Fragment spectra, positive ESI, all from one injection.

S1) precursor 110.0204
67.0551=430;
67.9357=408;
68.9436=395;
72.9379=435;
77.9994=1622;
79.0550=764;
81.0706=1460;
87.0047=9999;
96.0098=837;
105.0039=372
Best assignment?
Unknown. Eluted at 14.5 min.

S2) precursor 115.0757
55.0551=1681 C4H7+ (C2H4O2 lost);
57.0343=2499 C3H5O+ (C3H6O lost);
59.0500=834 C3H7O+ (C3H4O lost);
69.0706=2064 C5H9+ (CH2O2 lost);
73.0656=515 C4H9O+ (C2H2O lost);
74.0972=487;
75.0448=1359 C3H7O2+ (C3H4 lost);
79.0550=672 C6H7+ (2 H2O lost);
97.0653=9999 C6H9O+ (H2O lost);
115.0757=2614 C6H11O2+ precursor
What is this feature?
C6H11O2+; most likely C6H10O2 as [M+H]+. No structure assigned. Confidence 0.98. Eluted at 10.6 min.
Chance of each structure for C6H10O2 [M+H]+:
- Hexane-2,5-dione, CC(=O)CCC(C)=O, p=0.05
- 4-hydroxyhex-4-en-2-one, CC=C(O)CC(C)=O, p=0.05
- 1-prop-1-en-2-yloxypropan-2-one, C=C(C)OCC(C)=O, p=0.04
- none of these, p=0.86

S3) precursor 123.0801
67.0551=181 C5H7+ (C3H4O lost);
81.0706=287 C6H9+ (C2H2O lost);
82.0533=98;
95.0862=265 C7H11+ (CO lost);
100.9975=91;
105.0706=115 C8H9+ (H2O lost);
123.0808=9999 C8H11O+ precursor
Best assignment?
Composition C8H11O+; not identified further. Confidence 0.99. Eluted at 13.5 min.

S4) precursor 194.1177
58.0660=1612 C3H8N+;
135.0444=6176 C8H7O2+ (C3H9N lost);
137.0964=1091 C9H13O+ (C2H3NO lost);
170.9135=726;
176.9729=1147;
194.1176=9999 C11H16NO2+ precursor
Which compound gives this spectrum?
C11H16NO2+; most likely C11H15NO2 as [M+H]+. No structure assigned. Confidence 0.91. Eluted at 15.0 min.
Chance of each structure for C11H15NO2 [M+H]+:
- 1,3-Benzodioxolylbutanamine, CCC(N)Cc1ccc2c(c1)OCO2, p=0.09
- CNC(C)Cc1cccc(C(=O)O)c1 (in silico), p=0.05
- none of these, p=0.86

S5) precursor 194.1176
58.0660=1907 C3H8N+;
111.9688=1184;
135.0443=6635 C8H7O2+ (C3H9N lost);
137.0963=864 C9H13O+ (C2H3NO lost);
141.9704=1335;
148.9773=784;
170.9436=910;
170.9737=1178;
188.9256=1059;
194.1178=9999 C11H16NO2+ precursor
Best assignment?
C11H16NO2+; most likely C11H15NO2 as [M+H]+. No structure assigned. Confidence 0.95. Eluted at 14.5 min.
Chance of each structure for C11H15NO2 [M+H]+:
- 1,3-Benzodioxolylbutanamine, CCC(N)Cc1ccc2c(c1)OCO2, p=0.08
- CNC(C)Cc1cccc(C(=O)O)c1 (in silico), p=0.04
- none of these, p=0.88

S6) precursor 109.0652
53.0396=806 C4H5+ (C3H4O lost);
67.0550=2915 C5H7+ (C2H2O lost);
67.9357=3637;
68.9437=611;
69.0344=801 C4H5O+ (C3H4 lost);
79.0549=5561 C6H7+ (CH2O lost);
81.0706=9999 C6H9+ (CO lost);
86.0073=491;
87.0047=1571;
109.0653=6782 C7H9O+ precursor
Best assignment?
Composition C7H9O+; not identified further. Confidence 1.00. Eluted at 14.8 min.

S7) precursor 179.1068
95.0860=1175 C7H11+ (C4H4O2 lost);
116.9724=1127;
121.1016=1280 C9H13+ (C2H2O2 lost);
133.1018=1881 C10H13+ (CH2O2 lost);
136.0881=1736 C9H12O+•;
137.0964=9999 C9H13O+ (C2H2O lost);
137.9644=2228;
155.9748=5087;
161.0959=2262 C11H13O+ (H2O lost);
179.1060=8407 C11H15O2+ precursor
Annotation?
C11H15O2+; most likely C11H14O2 as [M+H]+. No structure assigned. Confidence 0.95. Eluted at 13.9 min.

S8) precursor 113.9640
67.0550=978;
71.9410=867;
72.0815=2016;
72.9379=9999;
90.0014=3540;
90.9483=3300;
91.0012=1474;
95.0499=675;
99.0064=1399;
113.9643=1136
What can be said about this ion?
Unknown. Eluted at 13.9 min.

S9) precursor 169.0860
69.0341=390;
79.0549=527 C6H7+ (C3H6O3 lost);
81.0706=4104 C6H9+ (C3H4O3 lost);
109.0652=9999 C7H9O+ (C2H4O2 lost);
110.0685=501;
111.0445=2084 C6H7O2+ (C3H6O lost);
123.0808=5004 C8H11O+ (CH2O2 lost);
127.0754=997 C7H11O2+ (C2H2O lost);
141.0909=502 C8H13O2+ (CO lost);
169.0865=1373 C9H13O3+ precursor
Annotation?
C9H13O3+; most likely C9H12O3 as [M+H]+. No structure assigned. Confidence 0.82. Eluted at 15.9 min.
Chance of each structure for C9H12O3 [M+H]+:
- 3-methyl-2-(3-oxobutyl)-2H-furan-5-one, CC(=O)CCC1OC(=O)C=C1C, p=0.14
- 3,5-dimethyl-5-(2-oxopropyl)furan-2-one, CC(=O)CC1(C)C=C(C)C(=O)O1, p=0.14
- CC(=O)CCC1=C(C)COC1=O (in silico), p=0.05
- none of these, p=0.67

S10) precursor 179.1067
95.0861=1435 C7H11+ (C4H4O2 lost);
109.1016=1118 C8H13+ (C3H2O2 lost);
119.0858=1113 C9H11+ (C2H4O2 lost);
121.0651=971 C8H9O+ (C3H6O lost);
121.1015=1822 C9H13+ (C2H2O2 lost);
133.1015=1293 C10H13+ (CH2O2 lost);
136.0885=1250 C9H12O+•;
137.0963=9999 C9H13O+ (C2H2O lost);
161.0962=1942 C11H13O+ (H2O lost);
179.1067=9350 C11H15O2+ precursor
Identity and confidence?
Composition C11H15O2+; not identified further. Likely class: Organooxygen compounds. Confidence 1.00. Eluted at 10.5 min.

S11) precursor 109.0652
53.0396=654 C4H5+ (C3H4O lost);
65.0395=377;
67.0551=2088 C5H7+ (C2H2O lost);
67.9358=1433;
69.0344=405 C4H5O+ (C3H4 lost);
79.0549=4838 C6H7+ (CH2O lost);
81.0706=9999 C6H9+ (CO lost);
86.9935=384;
105.0040=497;
109.0653=6103 C7H9O+ precursor
Which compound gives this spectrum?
Composition C7H9O+; not identified further. Confidence 1.00. Eluted at 15.8 min.

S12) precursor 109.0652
53.0396=808 C4H5+ (C3H4O lost);
67.0550=3347 C5H7+ (C2H2O lost);
67.9357=1814;
69.0345=708 C4H5O+ (C3H4 lost);
79.0549=6035 C6H7+ (CH2O lost);
81.0706=9999 C6H9+ (CO lost);
87.0050=1227;
100.0256=318;
105.0038=429;
109.0652=6679 C7H9O+ precursor
Best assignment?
Composition C7H9O+; not identified further. Confidence 1.00. Eluted at 15.3 min.

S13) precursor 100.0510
55.0551=341;
56.0139=1883 C2H2NO+ (CH4N2 lost);
56.0503=400;
57.0456=6650 C2H5N2+ (HNCO lost);
72.0451=402;
72.0563=1082;
73.0404=4477 C2H5N2O+ (HCN lost);
83.0246=2636 C3H3N2O+ (NH3 lost);
88.0048=889;
100.0511=9999 C3H6N3O+ precursor
What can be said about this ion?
C3H6N3O+; most likely C3H5N3O as [M+H]+. No structure assigned. Confidence 0.92. Eluted at 15.8 min.

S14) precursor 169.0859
79.0549=636 C6H7+ (C3H6O3 lost);
81.0706=3986 C6H9+ (C3H4O3 lost);
95.0862=586 C7H11+ (C2H2O3 lost);
99.0810=618 C6H11O+ (C3H2O2 lost);
109.0652=9999 C7H9O+ (C2H4O2 lost);
111.0445=3003 C6H7O2+ (C3H6O lost);
123.0807=5170 C8H11O+ (CH2O2 lost);
127.0757=1576 C7H11O2+ (C2H2O lost);
151.0758=654 C9H11O2+ (H2O lost);
169.0861=2116 C9H13O3+ precursor
Identity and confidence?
Composition C9H13O3+; not identified further. Confidence 1.00. Eluted at 10.4 min.

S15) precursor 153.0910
70.9425=793;
93.0705=4145 C7H9+ (C2H4O2 lost);
95.0497=2114 C6H7O+ (C3H6O lost);
107.0858=1748 C8H11+ (CH2O2 lost);
109.1017=799 C8H13+ (CO2 lost);
111.0808=9999 C7H11O+ (C2H2O lost);
111.9688=1550;
125.0964=1074 C8H13O+ (CO lost);
135.0807=1531 C9H11O+ (H2O lost);
153.0912=4170 C9H13O2+ precursor
What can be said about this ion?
Composition C9H13O2+; not identified further. Confidence 1.00. Eluted at 10.5 min.

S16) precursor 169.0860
79.0550=462 C6H7+ (C3H6O3 lost);
81.0705=3825 C6H9+ (C3H4O3 lost);
99.0810=449 C6H11O+ (C3H2O2 lost);
109.0652=9999 C7H9O+ (C2H4O2 lost);
111.0446=1850 C6H7O2+ (C3H6O lost);
111.0813=342;
123.0806=4282 C8H11O+ (CH2O2 lost);
127.0757=738 C7H11O2+ (C2H2O lost);
151.0755=335;
169.0857=1493 C9H13O3+ precursor
What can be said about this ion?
C9H13O3+; most likely C9H12O3 as [M+H]+. No structure assigned. Confidence 0.96. Eluted at 15.4 min.
Chance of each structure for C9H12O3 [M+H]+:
- 3-methyl-2-(3-oxobutyl)-2H-furan-5-one, CC(=O)CCC1OC(=O)C=C1C, p=0.23
- 3,5-dimethyl-5-(2-oxopropyl)furan-2-one, CC(=O)CC1(C)C=C(C)C(=O)O1, p=0.10
- CC(=O)CCC1=C(C)COC1=O (in silico), p=0.05
- none of these, p=0.62

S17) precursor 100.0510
56.0140=1337 C2H2NO+ (CH4N2 lost);
57.0456=6244 C2H5N2+ (HNCO lost);
71.0499=330;
72.0452=391;
72.0564=928;
73.0404=3899 C2H5N2O+ (HCN lost);
81.0706=317;
83.0247=2593 C3H3N2O+ (NH3 lost);
88.0050=1365;
100.0511=9999 C3H6N3O+ precursor
Which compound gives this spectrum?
C3H6N3O+; most likely C3H5N3O as [M+H]+. No structure assigned. Confidence 0.92. Eluted at 15.3 min.

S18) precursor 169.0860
81.0706=3645 C6H9+ (C3H4O3 lost);
109.0653=9999 C7H9O+ (C2H4O2 lost);
111.0445=3479 C6H7O2+ (C3H6O lost);
111.0808=429 C7H11O+ (C2H2O2 lost);
123.0808=5107 C8H11O+ (CH2O2 lost);
123.1172=578;
127.0759=1168 C7H11O2+ (C2H2O lost);
141.0912=501 C8H13O2+ (CO lost);
151.0755=512 C9H11O2+ (H2O lost);
169.0858=1300 C9H13O3+ precursor
What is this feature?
Composition C9H13O3+; not identified further. Confidence 1.00. Eluted at 13.9 min.

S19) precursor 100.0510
56.0140=1509 C2H2NO+ (CH4N2 lost);
56.0503=524;
57.0456=5976 C2H5N2+ (HNCO lost);
72.0564=828;
73.0404=3213 C2H5N2O+ (HCN lost);
83.0247=2408 C3H3N2O+ (NH3 lost);
88.0049=2226;
89.0026=832;
97.0100=804;
100.0511=9999 C3H6N3O+ precursor
Annotation?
C3H6N3O+; most likely C3H5N3O as [M+H]+. No structure assigned. Confidence 0.91. Eluted at 14.8 min.

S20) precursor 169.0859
69.0343=503 C4H5O+;
79.0550=687 C6H7+ (C3H6O3 lost);
81.0705=3415 C6H9+ (C3H4O3 lost);
109.0653=9999 C7H9O+ (C2H4O2 lost);
111.0444=3147 C6H7O2+ (C3H6O lost);
123.0807=5156 C8H11O+ (CH2O2 lost);
127.0755=1730 C7H11O2+ (C2H2O lost);
146.0297=641;
151.0753=615 C9H11O2+ (H2O lost);
169.0859=1734 C9H13O3+ precursor
Which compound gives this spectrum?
Composition C9H13O3+; not identified further. Confidence 1.00. Eluted at 14.4 min.

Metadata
Instrument: Q Exactive
Run type: blank
Method: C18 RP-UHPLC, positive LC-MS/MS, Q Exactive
Study: SEED - Hyperbaric Follow-Up Nov 2020
Accession: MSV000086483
